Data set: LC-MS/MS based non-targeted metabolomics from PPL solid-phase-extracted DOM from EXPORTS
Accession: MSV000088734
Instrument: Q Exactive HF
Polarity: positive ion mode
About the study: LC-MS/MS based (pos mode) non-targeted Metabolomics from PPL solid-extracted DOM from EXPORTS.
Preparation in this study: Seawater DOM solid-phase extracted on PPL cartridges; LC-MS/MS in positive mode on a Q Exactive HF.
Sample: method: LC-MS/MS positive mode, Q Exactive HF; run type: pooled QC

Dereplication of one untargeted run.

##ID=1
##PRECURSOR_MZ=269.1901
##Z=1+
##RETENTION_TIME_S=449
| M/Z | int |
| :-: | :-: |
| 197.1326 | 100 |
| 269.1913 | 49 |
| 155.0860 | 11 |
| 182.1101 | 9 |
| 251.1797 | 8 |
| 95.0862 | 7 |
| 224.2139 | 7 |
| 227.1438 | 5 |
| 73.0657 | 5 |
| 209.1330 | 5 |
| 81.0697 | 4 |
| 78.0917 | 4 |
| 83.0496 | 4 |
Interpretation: Composition C19H25O+; not identified further. Confidence 0.98.
Annotated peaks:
  269.1913: C19H25O+ (precursor)
  251.1797: C19H23+ (loss of H2O)
  227.1438: C16H19O+ (loss of C3H6)
  209.1330: C16H17+ (loss of C3H8O)
  197.1326: C15H17+ (loss of C4H8O)
  155.0860: C12H11+ (loss of C7H14O)
  95.0862: C7H11+ (loss of C12H14O)
  73.0657: C4H9O+ (loss of C15H16)

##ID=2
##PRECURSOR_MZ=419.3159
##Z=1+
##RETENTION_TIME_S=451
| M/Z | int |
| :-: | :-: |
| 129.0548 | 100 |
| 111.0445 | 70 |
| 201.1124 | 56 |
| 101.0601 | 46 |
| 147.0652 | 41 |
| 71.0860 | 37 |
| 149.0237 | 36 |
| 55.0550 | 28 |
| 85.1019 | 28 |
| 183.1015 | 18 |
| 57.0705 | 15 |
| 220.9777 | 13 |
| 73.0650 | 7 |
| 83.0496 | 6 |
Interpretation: Composition C26H43O4+; not identified further. Confidence 0.98.
Annotated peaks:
  201.1124: C10H17O4+
  183.1015: C10H15O3+
  149.0237: C8H5O3+
  147.0652: C6H11O4+
  129.0548: C6H9O3+
  111.0445: C6H7O2+
  101.0601: C5H9O2+
  85.1019: C6H13+
  83.0496: C5H7O+
  73.0650: C4H9O+
  71.0860: C5H11+
  57.0705: C4H9+
  55.0550: C4H7+

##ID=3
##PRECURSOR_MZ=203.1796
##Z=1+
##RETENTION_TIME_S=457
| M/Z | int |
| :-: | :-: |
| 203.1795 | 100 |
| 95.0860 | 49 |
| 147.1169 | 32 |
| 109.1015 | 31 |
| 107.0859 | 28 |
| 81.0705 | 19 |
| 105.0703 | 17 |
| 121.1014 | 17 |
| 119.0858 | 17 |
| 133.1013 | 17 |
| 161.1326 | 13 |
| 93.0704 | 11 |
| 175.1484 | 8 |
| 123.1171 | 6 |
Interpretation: Composition C15H23+; not identified further. Confidence 1.00.
Annotated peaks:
  203.1795: C15H23+ (precursor)
  175.1484: C13H19+ (loss of C2H4)
  161.1326: C12H17+ (loss of C3H6)
  147.1169: C11H15+ (loss of C4H8)
  133.1013: C10H13+ (loss of C5H10)
  123.1171: C9H15+ (loss of C6H8)
  121.1014: C9H13+ (loss of C6H10)
  119.0858: C9H11+ (loss of C6H12)
  109.1015: C8H13+ (loss of C7H10)
  107.0859: C8H11+ (loss of C7H12)
  105.0703: C8H9+ (loss of C7H14)
  95.0860: C7H11+ (loss of C8H12)
  93.0704: C7H9+ (loss of C8H14)
  81.0705: C6H9+ (loss of C9H14)

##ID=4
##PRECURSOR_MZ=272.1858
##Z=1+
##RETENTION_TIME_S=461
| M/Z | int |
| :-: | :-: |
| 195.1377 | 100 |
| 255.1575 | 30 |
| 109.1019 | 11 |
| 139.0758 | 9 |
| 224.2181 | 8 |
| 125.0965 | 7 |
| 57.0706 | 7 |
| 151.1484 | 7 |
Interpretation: Likely formula C14H22O4 ([M+NH4]+, ion C14H26NO4+). Confidence 0.95.
Annotated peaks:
  195.1377: C12H19O2+ (loss of C2H7NO2)
  151.1484: C11H19+ (loss of C3H7NO4)
  139.0758: C8H11O2+ (loss of C6H15NO2)
  125.0965: C8H13O+ (loss of C6H13NO3)
  109.1019: C8H13+ (loss of C6H13NO4)
  57.0706: C4H9+

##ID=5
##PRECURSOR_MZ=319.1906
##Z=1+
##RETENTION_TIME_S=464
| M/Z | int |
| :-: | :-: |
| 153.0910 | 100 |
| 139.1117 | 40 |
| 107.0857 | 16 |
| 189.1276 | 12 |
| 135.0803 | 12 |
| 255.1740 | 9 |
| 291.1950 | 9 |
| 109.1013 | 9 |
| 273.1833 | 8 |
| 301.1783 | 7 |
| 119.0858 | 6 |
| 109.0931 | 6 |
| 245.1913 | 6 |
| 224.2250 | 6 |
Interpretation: Composition C19H27O4+; not identified further. Confidence 0.99.
Annotated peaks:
  245.1913: C17H25O+ (loss of C2H2O3)
  189.1276: C13H17O+ (loss of C6H10O3)
  153.0910: C9H13O2+ (loss of C10H14O2)
  139.1117: C9H15O+ (loss of C10H12O3)
  135.0803: C9H11O+ (loss of C10H16O3)
  119.0858: C9H11+
  109.1013: C8H13+
  107.0857: C8H11+

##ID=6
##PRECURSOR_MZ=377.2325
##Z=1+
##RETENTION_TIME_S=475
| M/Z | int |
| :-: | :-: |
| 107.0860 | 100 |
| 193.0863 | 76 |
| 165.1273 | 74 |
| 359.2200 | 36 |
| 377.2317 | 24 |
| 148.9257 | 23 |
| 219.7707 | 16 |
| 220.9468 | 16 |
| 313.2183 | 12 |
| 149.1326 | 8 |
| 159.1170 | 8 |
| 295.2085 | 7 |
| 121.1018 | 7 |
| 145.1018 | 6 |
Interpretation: Composition C22H33O5+; not identified further. Confidence 1.00.
Annotated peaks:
  377.2317: C22H33O5+ (precursor)
  193.0863: C11H13O3+ (loss of C11H20O2)
  165.1273: C11H17O+
  159.1170: C12H15+
  149.1326: C11H17+
  145.1018: C11H13+
  121.1018: C9H13+
  107.0860: C8H11+

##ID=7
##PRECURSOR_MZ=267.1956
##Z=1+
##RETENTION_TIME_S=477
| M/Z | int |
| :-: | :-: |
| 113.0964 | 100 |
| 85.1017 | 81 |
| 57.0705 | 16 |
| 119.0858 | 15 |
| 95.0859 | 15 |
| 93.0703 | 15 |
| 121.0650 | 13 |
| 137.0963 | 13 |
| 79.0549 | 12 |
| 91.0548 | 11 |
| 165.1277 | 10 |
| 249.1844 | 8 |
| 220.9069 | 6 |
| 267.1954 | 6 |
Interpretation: Composition C16H27O3+; not identified further. Confidence 0.99.
Annotated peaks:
  267.1954: C16H27O3+ (precursor)
  165.1277: C11H17O+ (loss of C5H10O2)
  137.0963: C9H13O+ (loss of C7H14O2)
  121.0650: C8H9O+ (loss of C8H18O2)
  119.0858: C9H11+ (loss of C7H16O3)
  113.0964: C7H13O+ (loss of C9H14O2)
  95.0859: C7H11+ (loss of C9H16O3)
  93.0703: C7H9+ (loss of C9H18O3)
  91.0548: C7H7+ (loss of C9H20O3)
  85.1017: C6H13+ (loss of C10H14O3)
  79.0549: C6H7+ (loss of C10H20O3)
  57.0705: C4H9+

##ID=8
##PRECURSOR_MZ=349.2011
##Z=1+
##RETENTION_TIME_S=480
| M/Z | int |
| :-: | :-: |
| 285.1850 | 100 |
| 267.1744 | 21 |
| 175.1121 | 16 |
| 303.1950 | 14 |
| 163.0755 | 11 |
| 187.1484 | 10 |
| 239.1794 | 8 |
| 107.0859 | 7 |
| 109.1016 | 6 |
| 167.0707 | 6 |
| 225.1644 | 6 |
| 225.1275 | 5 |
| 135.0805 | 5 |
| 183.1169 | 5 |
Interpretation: Likely formula C20H28O5 ([M+H]+, ion C20H29O5+). Confidence 0.97.
Annotated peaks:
  285.1850: C19H25O2+ (loss of CH2O2 + H2O)
  267.1744: C19H23O+ (loss of CH6O4)
  239.1794: C18H23+ (loss of C2H6O5)
  225.1644: C17H21+ (loss of C3H8O5)
  187.1484: C14H19+ (loss of C6H10O5)
  183.1169: C14H15+ (loss of C6H14O5)
  175.1121: C12H15O+ (loss of C8H14O4)
  167.0707: C9H11O3+ (loss of C11H18O2)
  163.0755: C10H11O2+ (loss of C10H18O3)
  135.0805: C9H11O+
  109.1016: C8H13+
  107.0859: C8H11+

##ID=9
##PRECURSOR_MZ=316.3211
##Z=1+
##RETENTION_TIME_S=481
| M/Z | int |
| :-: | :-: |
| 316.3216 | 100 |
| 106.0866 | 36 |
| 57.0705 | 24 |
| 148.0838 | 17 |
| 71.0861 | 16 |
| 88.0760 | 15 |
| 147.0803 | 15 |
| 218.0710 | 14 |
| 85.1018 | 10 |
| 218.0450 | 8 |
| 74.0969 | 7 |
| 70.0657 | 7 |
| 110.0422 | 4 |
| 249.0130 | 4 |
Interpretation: Composition C19H42NO2+; not identified further. Confidence 1.00.
Annotated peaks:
  316.3216: C19H42NO2+ (precursor)
  85.1018: C6H13+
  71.0861: C5H11+
  57.0705: C4H9+

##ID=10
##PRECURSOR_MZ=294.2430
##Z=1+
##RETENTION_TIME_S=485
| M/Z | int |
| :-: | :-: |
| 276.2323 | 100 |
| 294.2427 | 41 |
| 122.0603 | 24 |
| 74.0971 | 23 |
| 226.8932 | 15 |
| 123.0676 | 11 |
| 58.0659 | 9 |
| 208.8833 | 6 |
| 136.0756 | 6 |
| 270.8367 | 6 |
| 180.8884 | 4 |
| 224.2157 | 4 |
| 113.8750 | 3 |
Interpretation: Likely formula C18H31NO2 ([M+H]+, ion C18H32NO2+). Likely class: Pyridines and derivatives. Confidence 0.94.
Candidates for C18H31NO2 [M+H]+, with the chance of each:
  7'-multijuguinol, CCCCCC(O)CCCCCCc1ccc(O)c(C)n1 0.13
  8'-multijuguinol, CCCCC(O)CCCCCCCc1ccc(O)c(C)n1 0.09
  other 0.78
Annotated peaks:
  294.2427: C18H32NO2+ (precursor)
  276.2323: C18H30NO+ (loss of H2O)
  136.0756: C8H10NO+ (loss of C10H22O)
  123.0676: C7H9NO+•
  122.0603: C7H8NO+ (loss of C11H24O)
  74.0971: C4H12N+
  58.0659: C3H8N+

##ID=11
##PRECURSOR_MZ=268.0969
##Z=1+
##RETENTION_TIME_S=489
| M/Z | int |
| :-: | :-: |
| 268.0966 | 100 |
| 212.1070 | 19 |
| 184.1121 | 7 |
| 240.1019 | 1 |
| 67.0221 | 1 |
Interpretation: Composition C16H14NO3+; not identified further. Likely class: Coumarins and derivatives. Confidence 1.00.
Candidates, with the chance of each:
  Coumarin 343, O=C(O)c1cc2cc3c4c(c2oc1=O)CCCN4CCC3 as [M+H-H2O]+ 0.30
  Cc1cc(=O)oc2c1c(=O)n1c3c(cccc23)CCC1 as [M+H]+ 0.04
  other 0.66
Annotated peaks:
  268.0966: C16H14NO3+ (precursor)
  240.1019: C15H14NO2+ (loss of CO)
  212.1070: C14H14NO+ (loss of C2O2)
  184.1121: C13H14N+ (loss of C3O3)

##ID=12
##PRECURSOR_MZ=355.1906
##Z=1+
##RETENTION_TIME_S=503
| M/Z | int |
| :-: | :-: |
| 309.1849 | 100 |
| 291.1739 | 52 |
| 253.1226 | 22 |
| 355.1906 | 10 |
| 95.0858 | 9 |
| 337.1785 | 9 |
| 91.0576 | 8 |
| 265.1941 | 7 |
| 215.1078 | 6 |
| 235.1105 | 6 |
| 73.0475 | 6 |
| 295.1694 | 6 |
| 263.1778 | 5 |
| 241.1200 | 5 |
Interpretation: Composition C22H27O4+; not identified further. Confidence 0.99.
Annotated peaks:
  355.1906: C22H27O4+ (precursor)
  309.1849: C21H25O2+ (loss of CH2O2)
  295.1694: C20H23O2+ (loss of C2H4O2)
  253.1226: C17H17O2+ (loss of C5H10O2)
  215.1078: C14H15O2+ (loss of C8H12O2)
  95.0858: C7H11+
